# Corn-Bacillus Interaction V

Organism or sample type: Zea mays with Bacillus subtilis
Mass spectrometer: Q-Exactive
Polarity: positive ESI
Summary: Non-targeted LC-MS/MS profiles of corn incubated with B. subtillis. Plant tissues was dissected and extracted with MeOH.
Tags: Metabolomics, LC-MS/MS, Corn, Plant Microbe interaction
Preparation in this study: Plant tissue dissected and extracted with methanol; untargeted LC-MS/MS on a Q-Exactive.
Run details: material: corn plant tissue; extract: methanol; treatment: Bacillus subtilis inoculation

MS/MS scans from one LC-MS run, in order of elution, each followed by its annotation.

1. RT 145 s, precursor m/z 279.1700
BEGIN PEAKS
120.0808 8017 C8H10N+
121.0841 798
163.0754 418 C10H11O2+
180.1019 9999 C10H14NO2+
181.1053 1294
279.1700 454 C15H23N2O3+ (precursor)
END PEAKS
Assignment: Ion formula C15H23N2O3+; adduct and structure open. Likely class: Carboxylic acids and derivatives.

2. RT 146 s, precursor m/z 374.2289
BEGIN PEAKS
86.0965 9999 C5H12N+
87.0998 832
102.0551 865 C4H8NO2+
120.0808 879 C8H10N+
132.1020 2191 C6H14NO2+
145.0285 1126 C9H5O2+
146.1176 5551 C7H16NO2+
177.0547 2795 C10H9O3+
183.1129 3032 C9H15N2O2+
201.1234 3376 C9H17N2O3+
212.0377 864
215.1391 1276 C10H19N2O3+
229.1181 875 C10H17N2O4+
263.1390 2264 C14H19N2O3+
END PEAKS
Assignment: C17H32N3O6+; most likely C17H31N3O6 as [M+H]+. No structure assigned.

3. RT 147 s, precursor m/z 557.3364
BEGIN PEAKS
86.0965 456 C5H12N+
120.0808 4184 C8H10N+
121.0843 398
132.1019 510 C6H14NO2+
147.0442 549 C9H7O2+
151.0391 407 C8H7O3+
162.0551 565 C9H8NO2+
180.1019 9999 C10H14NO2+
181.1054 1242
219.1487 319
279.1699 4343 C15H23N2O3+
280.1729 944
END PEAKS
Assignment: Ion formula C30H45N4O6+; adduct and structure open. Likely class: Carboxylic acids and derivatives.
Chance of each structure for C15H22N2O3 [2M+H]+: COC(=O)C(Cc1ccccc1)NC(=O)C(N)C(C)C 30%; methyl 2-(2-aminopentanoylamino)-3-phenylpropanoate, CCCC(N)C(=O)NC(Cc1ccccc1)C(=O)OC 10%; other 60%

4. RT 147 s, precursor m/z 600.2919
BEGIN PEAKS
147.0440 7880 C9H7O2+
150.0913 2104 C9H12NO+
180.1020 2167 C10H14NO2+
198.1127 2168 C10H16NO3+
204.1020 9999 C12H14NO2+
273.1592 2805 C16H21N2O2+
275.1745 1337 C16H23N2O2+
292.2010 1360 C16H26N3O2+
382.2128 1343 C22H28N3O3+
400.2252 1240
418.2342 1474 C22H32N3O5+
438.2387 2012 C25H32N3O4+
516.2483 1520 C30H34N3O5+
546.2594 1761 C31H36N3O6+
END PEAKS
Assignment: C31H42N3O9+; most likely C31H41N3O9 as [M+H]+. No structure assigned.
Chance of each structure for C31H41N3O9 [M+H]+: O=C(C=Cc1ccc(O)cc1)NCCCN(CCCCNCC(=O)C(O)C(O)C(O)CO)C(=O)C=Cc1ccc(O)cc1 (in silico) 14%; other 86%

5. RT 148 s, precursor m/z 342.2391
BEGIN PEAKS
86.0965 6015 C5H12N+
120.0808 2046 C8H10N+
121.0284 2649 C7H5O2+
169.1335 1732 C9H17N2O+
183.1519 1617
185.1649 3305 C10H21N2O+
197.1285 1670 C10H17N2O2+
211.1440 1589 C11H19N2O2+
213.1631 1421 C16H21+
229.1547 7065 C11H21N2O3+
243.1702 9999 C12H23N2O3+
244.1737 1631
301.1516 3908
342.2393 1864 C17H32N3O4+ (precursor)
END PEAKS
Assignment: C17H32N3O4+; most likely C17H31N3O4 as [M+H]+. No structure assigned.

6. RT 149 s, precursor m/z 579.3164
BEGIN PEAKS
85.0291 722 C4H5O2+
86.0973 1018 C5H12N+
110.0714 1628 C5H8N3+
120.0821 928
140.0683 8842 C5H11NNaO2+
141.0722 1745
147.0454 623
162.0572 2307
167.0720 897
190.0524 667
209.1398 1269
237.1378 1009
301.1519 9999
302.1558 2065
END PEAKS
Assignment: Ion formula C30H44N4NaO6+; adduct and structure open. This ion alone may not settle the call.

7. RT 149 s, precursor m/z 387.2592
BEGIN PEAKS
86.0965 9999 C5H12N+
115.0866 2307 C5H11N2O+
143.0814 3955 C6H11N2O2+
146.1175 4328 C7H16NO2+
147.0440 6313 C9H7O2+
159.0916 2676 C10H11N2+
197.1285 1913 C10H17N2O2+
204.1020 3081 C12H14NO2+
241.1335 3291 C15H17N2O+
242.1498 1728 C11H20N3O3+
245.1855 3596 C12H25N2O3+
258.1597 5566 C15H20N3O+
286.1543 1720 C13H22N2O5+•
292.2016 2197 C16H26N3O2+
END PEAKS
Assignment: Ion formula C18H35N4O5+; adduct and structure open. This ion alone may not settle the call.

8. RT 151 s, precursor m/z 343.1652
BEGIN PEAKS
120.0808 9999 C8H10N+
121.0841 929
136.0757 2661 C8H10NO+
137.0597 803 C8H9O2+
147.0439 316
179.0702 2807 C10H11O3+
180.0736 390
196.0968 5209 C10H14NO3+
197.1002 703
343.1655 363 C19H23N2O4+ (precursor)
END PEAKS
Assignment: C19H23N2O4+; most likely C19H22N2O4 as [M+H]+. No structure assigned. Likely class: Carboxylic acids and derivatives.
Chance of each structure for C19H22N2O4 [M+H]+: COC(=O)C(Cc1ccc(O)cc1)NC(=O)C(N)Cc1ccccc1 (in silico) 19%; other 81%

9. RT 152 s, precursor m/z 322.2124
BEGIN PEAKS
129.1385 524 C7H17N2+
145.0284 1095 C9H5O2+
177.0546 7460 C10H9O3+
178.0580 900
234.1124 9999 C13H16NO3+
235.1156 1675
251.1387 1139 C13H19N2O3+
305.1850 2661 C17H25N2O3+
306.1885 620
322.2121 4277 C17H28N3O3+ (precursor)
END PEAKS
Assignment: Ion formula C17H28N3O3+; adduct and structure open. Likely class: Phenols.

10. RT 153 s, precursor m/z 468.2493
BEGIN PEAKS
145.0283 2375 C9H5O2+
147.0440 5610 C9H7O2+
177.0546 9999 C10H9O3+
178.0579 1148
204.1019 4602 C12H14NO2+
234.1123 7299 C13H16NO3+
235.1156 1261
275.1743 1183 C16H23N2O2+
292.2012 3940 C16H26N3O2+
304.2010 900 C17H26N3O2+
305.1836 1319
322.2121 4577 C17H28N3O3+
323.2153 1151
468.2490 6264 C26H34N3O5+ (precursor)
END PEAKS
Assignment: Ion formula C26H34N3O5+; adduct and structure open.

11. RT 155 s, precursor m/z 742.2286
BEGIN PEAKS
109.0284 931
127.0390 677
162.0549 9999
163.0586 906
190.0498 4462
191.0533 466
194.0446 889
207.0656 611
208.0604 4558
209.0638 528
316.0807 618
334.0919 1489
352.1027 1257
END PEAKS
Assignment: Not annotated.

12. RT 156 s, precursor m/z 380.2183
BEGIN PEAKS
86.0966 673 C5H12N+
101.0710 1948 C4H9N2O+
120.0808 5981 C8H10N+
128.1070 920 C7H14NO+
129.1021 774 C6H13N2O+
132.1019 615 C6H14NO2+
145.0303 722
173.1285 9999 C8H17N2O2+
174.1318 1075
177.0547 3105 C10H9O3+
180.1019 5776 C10H14NO2+
181.1058 607
201.1233 2157 C9H17N2O3+
221.1285 3518 C12H17N2O2+
END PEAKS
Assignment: C19H30N3O5+; most likely C19H29N3O5 as [M+H]+. No structure assigned. Likely class: Polypeptides.

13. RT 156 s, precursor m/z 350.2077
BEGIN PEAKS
120.0808 9999 C8H10N+
121.0841 909
132.1018 318
143.1179 7631 C7H15N2O+
144.1216 698
162.0549 4536 C9H8NO2+
163.0754 484 C10H11O2+
171.1128 1666 C8H15N2O2+
180.1019 9970 C10H14NO2+
181.1053 1243
190.0498 1115 C10H8NO3+
191.1179 540 C11H15N2O+
208.0603 590 C10H10NO4+
END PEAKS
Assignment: C18H28N3O4+; most likely C18H27N3O4 as [M+H]+. No structure assigned.
Chance of each structure for C18H27N3O4 [M+H]+: COC(=O)C(Cc1ccccc1)NC(=O)C(NC(=O)C(C)N)C(C)C (in silico) 14%; other 86%

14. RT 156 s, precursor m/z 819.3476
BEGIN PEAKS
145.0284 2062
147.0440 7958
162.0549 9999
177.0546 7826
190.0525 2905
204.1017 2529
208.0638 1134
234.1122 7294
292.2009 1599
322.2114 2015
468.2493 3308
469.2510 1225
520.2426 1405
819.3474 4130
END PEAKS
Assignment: Unknown.

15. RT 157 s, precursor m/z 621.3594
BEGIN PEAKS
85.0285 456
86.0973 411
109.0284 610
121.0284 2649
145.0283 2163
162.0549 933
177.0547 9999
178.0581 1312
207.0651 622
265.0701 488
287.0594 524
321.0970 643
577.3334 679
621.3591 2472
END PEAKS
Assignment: No confident match or formula.

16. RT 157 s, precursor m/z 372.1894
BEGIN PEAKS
86.0965 1191 C5H12N+
89.0598 148
120.0819 100 C8H10N+
141.1022 217 C7H13N2O+
146.1177 203 C7H16NO2+
155.1180 340 C8H15N2O+
167.0701 354 C9H11O3+
177.0570 94
183.1128 333 C9H15N2O2+
187.0754 113 C12H11O2+
200.1393 1761 C9H18N3O2+
201.1452 93
228.1344 361
372.1895 9999 C18H27N3NaO4+ (precursor)
END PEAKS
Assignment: C18H27N3NaO4+; most likely C18H27N3O4 as [M+Na]+. No structure assigned. This ion alone may not settle the call.

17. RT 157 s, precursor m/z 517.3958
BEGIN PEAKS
85.0284 427 C4H5O2+
86.0965 9999 C5H12N+
87.0997 612
146.1175 6284 C7H16NO2+
147.1212 428
177.0547 312
199.1807 549 C11H23N2O+
207.0656 372
259.2013 5180 C13H27N2O3+
260.2047 842
END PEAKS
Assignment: Ion formula C26H53N4O6+; adduct and structure open. Likely class: Carboxylic acids and derivatives.

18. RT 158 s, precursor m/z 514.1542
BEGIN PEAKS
81.0343 414 C5H5O+
85.0284 397
86.0965 1072 C5H12N+
97.0286 424 C5H5O2+
109.0285 1422 C6H5O2+
127.0389 743 C6H7O3+
162.0550 9999 C9H8NO2+
163.0584 1273
169.0974 493
177.0547 766 C10H9O3+
190.0498 3303 C10H8NO3+
208.0603 2383 C10H10NO4+
209.0811 433 C11H13O4+
270.0764 418 C15H12NO4+
END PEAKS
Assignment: Ion formula C22H28NO13+; adduct and structure open.

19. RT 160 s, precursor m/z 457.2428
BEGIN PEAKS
86.0966 1023 C5H12N+
119.0503 312 C8H7O+
120.0808 1603 C8H10N+
136.0758 1202 C8H10NO+
140.0681 955 C5H11NNaO2+
147.0443 492 C9H7O2+
175.0393 1113 C10H7O3+
177.0548 368 C10H9O3+
180.1019 1185 C10H14NO2+
184.0757 352 C12H10NO+
207.0653 2956
229.1582 276 C16H21O+
251.1031 764
457.2421 9999 C22H34N4NaO5+ (precursor)
END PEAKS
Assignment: C22H34N4NaO5+; most likely C22H34N4O5 as [M+Na]+. No structure assigned. Likely class: Polypeptides. This ion alone may not settle the call.

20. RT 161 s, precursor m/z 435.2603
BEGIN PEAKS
86.0965 9999 C5H12N+
87.0999 793
104.0715 549 C4H10NO2+
120.0808 6879 C8H10N+
121.0842 734
146.1175 857 C7H16NO2+
147.0460 500
157.1340 680 C8H17N2O+
191.1179 2873 C11H15N2O+
217.1546 1470 C10H21N2O3+
219.1131 2424 C12H15N2O2+
251.1429 848
379.2340 587 C19H31N4O4+
435.2598 1055 C22H35N4O5+ (precursor)
END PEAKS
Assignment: C22H35N4O5+; most likely C22H34N4O5 as [M+H]+. No structure assigned. Likely class: Polypeptides.

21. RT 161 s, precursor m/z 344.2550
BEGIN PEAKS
86.0965 9999 C5H12N+
87.0998 560
132.1019 3525 C6H14NO2+
146.1175 4006 C7H16NO2+
171.1492 7070 C9H19N2O+
172.1527 799
173.1284 1265 C8H17N2O2+
185.1648 8319 C10H21N2O+
186.1683 1105
199.1440 2844 C10H19N2O2+
213.1597 3401 C11H21N2O2+
214.1631 489
231.1703 685 C11H23N2O3+
245.1860 651 C12H25N2O3+
END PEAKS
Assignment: C17H34N3O4+; most likely C17H33N3O4 as [M+H]+. No structure assigned. Likely class: Polypeptides.

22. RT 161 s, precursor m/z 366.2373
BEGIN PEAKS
86.0965 111 C5H12N+
120.0808 162 C8H10N+
147.0459 54
253.1559 54
281.1824 199 C13H26N2NaO3+
338.2047 301 C15H29N3NaO4+
366.2365 9999 C17H33N3NaO4+ (precursor)
END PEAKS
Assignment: C17H33N3NaO4+; most likely C17H33N3O4 as [M+Na]+. No structure assigned. Likely class: Polypeptides. This ion alone may not settle the call.

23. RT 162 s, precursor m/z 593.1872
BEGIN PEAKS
85.0285 2312 C4H5O2+
103.0391 1363 C4H7O3+
107.0491 9999 C7H7O+
127.0389 3361 C6H7O3+
131.0492 9496 C9H7O+
149.0597 3159 C9H9O2+
162.0549 1676
173.0597 5995 C11H9O2+
177.0547 2641 C10H9O3+
197.0595 2037 C13H9O2+
207.0654 1835 C11H11O4+
215.0702 2903 C13H11O3+
219.0689 1267
261.0800 2076 C7H17O10+
END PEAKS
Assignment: C28H33O14+; most likely C28H32O14 as [M+H]+. No structure assigned.

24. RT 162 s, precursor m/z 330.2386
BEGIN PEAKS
86.0965 9999 C5H12N+
87.0998 545
146.1175 5219 C7H16NO2+
147.0458 314
147.1214 397
157.1336 6713 C8H17N2O+
158.1375 749
185.1283 2553 C9H17N2O2+
186.1316 348
217.1546 825 C10H21N2O3+
302.1019 408
END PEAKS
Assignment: C16H32N3O4+; most likely C16H31N3O4 as [M+H]+. No structure assigned. Likely class: Polypeptides.

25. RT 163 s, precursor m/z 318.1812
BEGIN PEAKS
127.0865 410 C6H11N2O+
132.0807 389
146.0600 424 C9H8NO+
159.0916 494 C10H11N2+
160.0757 2096 C10H10NO+
202.0861 9999 C12H12NO2+
203.0895 1599
219.1128 5971 C12H15N2O2+
220.1161 931
318.1808 894 C17H24N3O3+ (precursor)
END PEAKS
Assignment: C17H24N3O3+; most likely C17H23N3O3 as [M+H]+. No structure assigned. Likely class: Carboxylic acids and derivatives.
Chance of each structure for C17H23N3O3 [M+H]+: COC(=O)C(Cc1c[nH]c2ccccc12)NC(=O)C(N)C(C)C (in silico) 20%; other 80%

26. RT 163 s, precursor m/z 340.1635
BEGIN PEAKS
81.0338 152 C5H5O+
85.0293 101 C4H5O2+
86.0964 141 C5H12N+
109.0295 107 C6H5O2+
127.0396 57 C6H7O3+
145.0284 484 C9H5O2+
146.0334 115
147.0459 89
177.0546 1232 C10H9O3+
178.0580 445
321.1013 96
322.1059 102
340.1633 9999 C17H23N3NaO3+ (precursor)
END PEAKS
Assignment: C17H23N3NaO3+; most likely C17H23N3O3 as [M+Na]+. No structure assigned. Likely class: Carboxylic acids and derivatives. This ion alone may not settle the call.

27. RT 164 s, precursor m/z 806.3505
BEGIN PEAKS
145.0283 2629 C9H5O2+
147.0439 7690 C9H7O2+
148.0473 755
175.0388 730 C10H7O3+
177.0545 9999 C10H9O3+
178.0579 1149
203.1177 996 C12H15N2O+
204.1019 6142 C12H14NO2+
205.1052 840
207.0651 2517 C11H11O4+
274.1907 934 C16H24N3O+
292.2011 1705 C16H26N3O2+
468.2489 1316 C26H34N3O5+
806.3490 2927 C42H52N3O13+ (precursor)
END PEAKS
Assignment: C42H52N3O13+; most likely C42H51N3O13 as [M+H]+. No structure assigned.

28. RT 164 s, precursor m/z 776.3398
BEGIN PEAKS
119.0491 737 C8H7O+
145.0284 711 C9H5O2+
147.0440 9999 C9H7O2+
148.0473 1018
177.0546 4096 C10H9O3+
203.1178 870 C12H15N2O+
204.1019 4572 C12H14NO2+
205.1053 649
218.1175 488 C13H16NO2+
274.1909 721 C16H24N3O+
292.2012 1161 C16H26N3O2+
438.2383 658 C25H32N3O4+
630.3017 477
776.3387 2546 C41H50N3O12+ (precursor)
END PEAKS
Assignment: C41H50N3O12+; most likely C41H49N3O12 as [M+H]+. No structure assigned.

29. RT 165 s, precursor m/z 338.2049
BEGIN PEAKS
81.0336 212 C5H5O+
120.0807 229 C8H10N+
145.0284 895 C9H5O2+
177.0546 3833 C10H9O3+
178.0580 370
180.1017 123
321.0964 291
338.2046 9999 C15H29N3NaO4+ (precursor)
END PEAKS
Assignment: C15H29N3NaO4+; most likely C15H29N3O4 as [M+Na]+. No structure assigned. This ion alone may not settle the call.

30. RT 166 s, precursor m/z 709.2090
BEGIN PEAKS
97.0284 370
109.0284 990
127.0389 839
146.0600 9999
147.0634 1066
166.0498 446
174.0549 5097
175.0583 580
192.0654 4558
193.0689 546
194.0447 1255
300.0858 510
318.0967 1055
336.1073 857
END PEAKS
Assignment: Unassigned.
